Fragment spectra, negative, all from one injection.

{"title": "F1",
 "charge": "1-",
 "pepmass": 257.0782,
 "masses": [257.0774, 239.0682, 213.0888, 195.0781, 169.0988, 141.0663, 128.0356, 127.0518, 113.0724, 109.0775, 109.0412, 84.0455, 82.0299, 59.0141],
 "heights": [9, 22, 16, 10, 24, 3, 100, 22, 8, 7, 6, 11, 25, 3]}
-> The ion is C10H13N2O6-. Class: Carboxylic acids and derivatives. Estimated probability 1.00. Eluted at 11.8 min. Energy setting: 77.

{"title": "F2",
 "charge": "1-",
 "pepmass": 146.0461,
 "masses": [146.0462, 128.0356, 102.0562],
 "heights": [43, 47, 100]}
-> glutamic acid, NC(CCC(=O)O)C(=O)O; C5H9NO4, [M-H]-. No standard was run. Class: Carboxylic acids and derivatives. Estimated probability 0.96. Eluted at 11.5 min. Energy setting: 77.
Candidates for C5H9NO4 [M-H]-, with the chance of each: glutamic acid, NC(CCC(=O)O)C(=O)O, p=0.96; something else, p=0.04

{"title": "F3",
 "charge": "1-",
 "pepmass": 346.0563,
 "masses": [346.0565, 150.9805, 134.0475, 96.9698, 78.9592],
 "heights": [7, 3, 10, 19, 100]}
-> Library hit: adenosine 5'-monophosphate; C10H14N5O7P; [M-H]-; O(CC1OC(n2cnc3c(N)ncnc32)C(O)C1O)P(=O)(O)O. The isomer 3'-AMP (Nc1ncnc2c1ncn2C1OC(CO)C(OP(=O)(O)O)C1O) fits about as well. (Purine nucleotides). Eluted at 11.3 min. Energy setting: 77.

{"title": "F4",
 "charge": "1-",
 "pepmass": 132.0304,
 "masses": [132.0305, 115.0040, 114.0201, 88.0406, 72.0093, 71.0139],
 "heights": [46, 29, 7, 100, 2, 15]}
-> Aspartic acid, NC(CC(=O)O)C(=O)O; C4H7NO4, [M-H]-. No standard was run. Class: Carboxylic acids and derivatives. Estimated probability 0.97. Eluted at 11.6 min. Energy setting: 77.
Candidates for C4H7NO4 [M-H]-, with the chance of each: Aspartic acid, NC(CC(=O)O)C(=O)O, p=0.97; something else, p=0.03

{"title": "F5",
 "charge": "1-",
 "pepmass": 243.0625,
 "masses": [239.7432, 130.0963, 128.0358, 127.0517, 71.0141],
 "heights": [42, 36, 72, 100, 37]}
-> The ion is C9H11N2O6-. Class: Carboxylic acids and derivatives. Estimated probability 0.98. Eluted at 11.7 min. Energy setting: 77.
Candidates for C9H12N2O6 [M-H]-, with the chance of each: PyroGlu-Asp, O=C(O)CC(NC(=O)C1CCC(=O)N1)C(=O)O, p=0.28; O=C1CCN(C2OC(CO)C(=O)C2O)C(=O)N1 (in silico), p=0.04; CC1NC(=O)COC(=O)COC(=O)CNC1=O (in silico), p=0.03; something else, p=0.65

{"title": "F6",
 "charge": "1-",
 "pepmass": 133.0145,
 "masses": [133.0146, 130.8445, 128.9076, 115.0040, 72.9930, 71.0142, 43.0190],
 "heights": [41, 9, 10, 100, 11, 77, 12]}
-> The ion is C4H5O5-. Estimated probability 1.00. Eluted at 11.5 min. Energy setting: 77.

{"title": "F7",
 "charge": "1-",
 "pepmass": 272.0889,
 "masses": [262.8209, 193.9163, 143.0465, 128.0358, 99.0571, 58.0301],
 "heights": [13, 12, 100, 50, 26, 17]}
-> The ion is C10H14N3O6-. Class: Carboxylic acids and derivatives. Estimated probability 0.99. Eluted at 11.3 min. Energy setting: 77.

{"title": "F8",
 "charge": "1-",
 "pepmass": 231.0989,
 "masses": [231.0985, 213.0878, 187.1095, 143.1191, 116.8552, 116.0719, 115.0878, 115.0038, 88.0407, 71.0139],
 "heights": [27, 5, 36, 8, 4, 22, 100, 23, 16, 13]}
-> The ion is C9H15N2O5-. Class: Carboxylic acids and derivatives. Estimated probability 1.00. Eluted at 11.7 min. Energy setting: 77.

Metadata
Organism or sample type: Escherichia coli
Instrument: Thermo Orbitrap Exploris 240
Sample: time: 4 h; material: bacterial cell pellet; strain: clinical isolate; dose: 4x MIC
Title: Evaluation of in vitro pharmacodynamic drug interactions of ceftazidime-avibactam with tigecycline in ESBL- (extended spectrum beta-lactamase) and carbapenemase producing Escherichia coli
